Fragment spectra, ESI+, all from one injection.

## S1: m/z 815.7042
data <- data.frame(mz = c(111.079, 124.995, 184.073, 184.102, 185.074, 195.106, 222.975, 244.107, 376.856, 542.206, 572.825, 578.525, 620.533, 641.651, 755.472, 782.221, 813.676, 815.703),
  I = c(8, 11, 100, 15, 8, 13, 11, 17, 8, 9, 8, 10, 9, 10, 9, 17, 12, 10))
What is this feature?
sphingomyelin; SM 42:1;O2; C47H95N2O6P; [M+H]+. Only the total of carbons and double bonds is known. It comes off at 435 s.
Fragment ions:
  111.079 C7H11O+
  578.525 C33H73NO4P+
  620.533 C35H75NO5P+
  815.703 C47H96N2O6P+ (precursor)

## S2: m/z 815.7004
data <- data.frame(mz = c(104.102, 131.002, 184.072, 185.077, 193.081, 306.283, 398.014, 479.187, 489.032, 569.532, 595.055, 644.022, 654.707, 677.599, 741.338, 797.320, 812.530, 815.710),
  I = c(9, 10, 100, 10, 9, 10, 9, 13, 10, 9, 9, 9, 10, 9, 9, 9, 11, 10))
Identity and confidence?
Lipid: SM 42:1;O2 (C47H95N2O6P, [M+H]+). It comes off at 458 s.
Fragment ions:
  677.599 C38H82N2O5P+

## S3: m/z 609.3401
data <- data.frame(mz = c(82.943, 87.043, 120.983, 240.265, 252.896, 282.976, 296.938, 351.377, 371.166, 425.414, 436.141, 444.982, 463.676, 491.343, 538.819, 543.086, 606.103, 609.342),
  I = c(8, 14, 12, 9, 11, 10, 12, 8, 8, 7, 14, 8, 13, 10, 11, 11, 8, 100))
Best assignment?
No annotation. It comes off at 470 s.

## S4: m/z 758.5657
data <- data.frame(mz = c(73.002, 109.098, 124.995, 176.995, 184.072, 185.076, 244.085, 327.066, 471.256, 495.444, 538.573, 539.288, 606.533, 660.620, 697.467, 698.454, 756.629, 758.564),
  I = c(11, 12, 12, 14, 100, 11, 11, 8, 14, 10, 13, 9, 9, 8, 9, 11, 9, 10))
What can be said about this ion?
Fragments are those of a phosphatidylcholine. Mass fits PC 34:2, C42H80NO8P, as [M+H]+. It comes off at 475 s.
Fragment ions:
  176.995 C5H6O5P+
  495.444 C31H59O4+
  758.564 C42H81NO8P+ (precursor)

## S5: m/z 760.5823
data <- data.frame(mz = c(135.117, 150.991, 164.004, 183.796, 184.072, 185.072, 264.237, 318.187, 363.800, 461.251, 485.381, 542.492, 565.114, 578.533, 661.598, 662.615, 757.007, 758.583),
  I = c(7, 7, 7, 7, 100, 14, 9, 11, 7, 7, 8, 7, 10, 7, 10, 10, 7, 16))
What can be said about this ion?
Fragments are those of a phosphatidylcholine. Mass fits PC 34:1, C42H82NO8P, as [M+H]+. It comes off at 492 s.
Fragment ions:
  135.117 C10H15+
  318.187 C22H24NO+
  578.533 C40H68NO+

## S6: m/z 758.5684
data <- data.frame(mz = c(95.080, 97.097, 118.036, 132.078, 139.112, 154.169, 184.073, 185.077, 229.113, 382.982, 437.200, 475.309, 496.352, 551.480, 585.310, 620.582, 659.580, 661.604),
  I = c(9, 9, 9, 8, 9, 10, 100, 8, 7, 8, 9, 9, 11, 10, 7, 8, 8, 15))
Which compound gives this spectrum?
phosphatidylcholine; PC 34:2; C42H80NO8P; [M+H]+. Only the total of carbons and double bonds is known. It comes off at 493 s.
Fragment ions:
  139.112 C9H15O+
  551.480 C31H68O5P+

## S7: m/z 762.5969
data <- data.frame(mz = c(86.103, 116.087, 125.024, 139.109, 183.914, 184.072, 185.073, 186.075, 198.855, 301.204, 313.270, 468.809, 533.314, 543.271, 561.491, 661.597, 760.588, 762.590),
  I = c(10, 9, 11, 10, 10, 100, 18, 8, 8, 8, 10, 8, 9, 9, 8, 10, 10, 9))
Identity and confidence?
Lipid: PC 34:0 (C42H84NO8P, [M+H]+). Sum composition; the individual chains are not resolved. It comes off at 497 s.
Fragment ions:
  125.024 C6H5O3+

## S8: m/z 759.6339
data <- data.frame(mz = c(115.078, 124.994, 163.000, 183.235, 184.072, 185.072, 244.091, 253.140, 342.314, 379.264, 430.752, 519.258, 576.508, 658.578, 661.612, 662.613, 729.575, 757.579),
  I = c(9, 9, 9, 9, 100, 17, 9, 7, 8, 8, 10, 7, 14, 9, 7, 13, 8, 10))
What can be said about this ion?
Fragments are those of a sphingomyelin. Mass fits SM 38:1;O2, C43H87N2O6P, as [M+H]+. It comes off at 498 s.
Fragment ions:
  342.314 C24H40N+

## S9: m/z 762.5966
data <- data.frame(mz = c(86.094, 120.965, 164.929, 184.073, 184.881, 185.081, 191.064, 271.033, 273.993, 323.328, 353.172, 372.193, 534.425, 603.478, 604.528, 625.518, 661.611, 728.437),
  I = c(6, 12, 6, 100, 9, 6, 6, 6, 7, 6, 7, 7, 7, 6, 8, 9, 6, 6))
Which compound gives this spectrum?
Lipid: PC 34:0 (C42H84NO8P, [M+H]+). Sum composition; the individual chains are not resolved. It comes off at 515 s.
Fragment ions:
  185.081 C9H13O4+
  353.172 C15H30O7P+
  534.425 C29H61NO5P+
  603.478 C34H68O6P+

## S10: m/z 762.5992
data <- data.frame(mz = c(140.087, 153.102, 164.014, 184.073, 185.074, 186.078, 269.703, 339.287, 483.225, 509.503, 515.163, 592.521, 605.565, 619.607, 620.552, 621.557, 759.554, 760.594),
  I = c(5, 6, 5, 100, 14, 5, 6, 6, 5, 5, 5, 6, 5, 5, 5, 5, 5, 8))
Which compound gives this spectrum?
phosphatidylcholine; PC 34:0; C42H84NO8P; [M+H]+. It comes off at 522 s.
Fragment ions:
  339.287 C21H39O3+
  605.565 C36H78O4P+
  619.607 C41H79O3+
  621.557 C36H78O5P+

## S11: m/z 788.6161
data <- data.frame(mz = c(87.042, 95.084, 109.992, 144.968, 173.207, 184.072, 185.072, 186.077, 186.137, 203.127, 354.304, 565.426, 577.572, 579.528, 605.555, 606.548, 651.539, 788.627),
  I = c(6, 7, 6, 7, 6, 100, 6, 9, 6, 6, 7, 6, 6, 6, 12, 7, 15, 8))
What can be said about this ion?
Level 3: PC 36:1 | C44H86NO8P | [M+H]+. Sum composition; the individual chains are not resolved. It comes off at 546 s.
Fragment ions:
  144.968 C4H2O4P+
  203.127 C10H19O4+
  565.426 C30H62O7P+
  577.572 C42H73+
  606.548 C38H72NO4+
  651.539 C43H71O4+

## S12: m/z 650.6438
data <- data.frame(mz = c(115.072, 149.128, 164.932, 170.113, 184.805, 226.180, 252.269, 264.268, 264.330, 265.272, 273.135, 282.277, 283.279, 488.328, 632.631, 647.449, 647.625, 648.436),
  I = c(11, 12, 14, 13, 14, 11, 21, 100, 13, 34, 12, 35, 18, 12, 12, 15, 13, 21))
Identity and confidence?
Level 3: Cer 18:1;O2/24:0 | C42H83NO3 | [M+H]+. It comes off at 596 s.
Fragment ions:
  226.180 C13H24NO2+
  252.269 C17H34N+
  264.268 C18H34N+
  282.277 C18H36NO+
  632.631 C42H82NO2+ (H2O lost)

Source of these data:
Instrument: maXis
Study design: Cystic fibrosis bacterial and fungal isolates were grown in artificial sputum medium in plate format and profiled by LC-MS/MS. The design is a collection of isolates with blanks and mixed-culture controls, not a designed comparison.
Sample metadata: run type: blank
Data set: CF Strains ASM Media
Tags: Cystic Fibrosis, isolates, pathogen
